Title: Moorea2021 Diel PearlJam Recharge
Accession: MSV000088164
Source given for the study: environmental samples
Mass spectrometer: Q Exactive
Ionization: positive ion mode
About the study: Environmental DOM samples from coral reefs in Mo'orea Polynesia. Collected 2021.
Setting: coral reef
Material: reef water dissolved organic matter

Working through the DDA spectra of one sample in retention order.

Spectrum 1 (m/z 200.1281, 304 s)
strong (>30%): 109.1013 [C8H13+ loss of C2H5NO3] 119.0856 [C9H11+ loss of CH7NO3] 137.0962 [C9H13O+ loss of CH5NO2] 165.0912 [C10H13O2+ loss of H2O + NH3] 182.1177 [C10H16NO2+ loss of H2O]
medium (5-30%): 93.0700 [C7H9+] 95.0856 [C7H11+] 128.9508 136.1122 [C9H14N+ loss of CH2O2 + H2O] 147.0806 [C10H11O+ loss of 2 H2O + NH3] 154.1227 [C9H16NO+ loss of CH2O2] 164.1071 [C10H14NO+ loss of 2 H2O] 183.1017 [C10H15O3+ loss of NH3]
weak (<5%): 91.0543 [C7H7+] 123.0803
Assignment: C10H18NO3+; most likely C10H17NO3 as [M+H]+. No structure assigned. Confidence 0.77.

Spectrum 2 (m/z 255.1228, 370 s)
strong (>30%): 149.0598 [C9H9O2+]
medium (5-30%): 99.0441 [C5H7O2+] 105.0336 [C7H5O+] 107.0854 [C8H11+] 109.0650 [C7H9O+] 119.0855 [C9H11+] 123.0804 [C8H11O+] 135.0807 [C9H11O+] 237.1487 255.1198
weak (<5%): 93.0701 [C7H9+] 95.0492 [C6H7O+] 95.0857 [C7H11+] 111.0804 [C7H11O+] 121.1014 [C9H13+] 133.1013 [C10H13+] 137.0962 [C9H13O+] 141.0912 [C8H13O2+] 153.0912 [C9H13O2+] 163.0752 [C10H11O2+ loss of C3H8O3] 169.0865 [C9H13O3+ loss of C4H6O2] 219.1380
Assignment: C13H19O5+; most likely C13H18O5 as [M+H]+. No structure assigned. Confidence 1.00.
Structure candidates for C13H18O5 [M+H]+, most likely first: 2-[2-(2-hydroxyethoxy)ethoxy]ethyl benzoate, O=C(OCCOCCOCCO)c1ccccc1 0.11; none of these 0.89

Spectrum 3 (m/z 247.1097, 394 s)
strong (>30%): 93.0700 [C7H9+] 95.0492 [C6H7O+] 133.1013 [C10H13+] 135.0805 [C9H11O+] 153.0912 [C9H13O2+ loss of C4H7K] 189.1275 [C13H17O+ loss of H3KO] 229.1591
medium (5-30%): 99.0442 [C5H7O2+] 107.0856 [C8H11+] 109.0649 [C7H9O+] 113.0597 [C6H9O2+] 145.1011 [C11H13+] 147.0806 [C10H11O+] 151.1117 [C10H15O+ loss of C3H5KO] 153.0466 169.1221 [C10H17O2+ loss of C3H3K] 173.0966 175.1119 [C12H15O+ loss of CH5KO] 187.1118 193.1220 [C12H17O2+ loss of CH3K] 229.0989 [C13H18KO+ loss of H2O] 229.1227
Assignment: Composition C13H20KO2+; not identified further. Another ion of the same compound would help confirm this. Confidence 0.92.
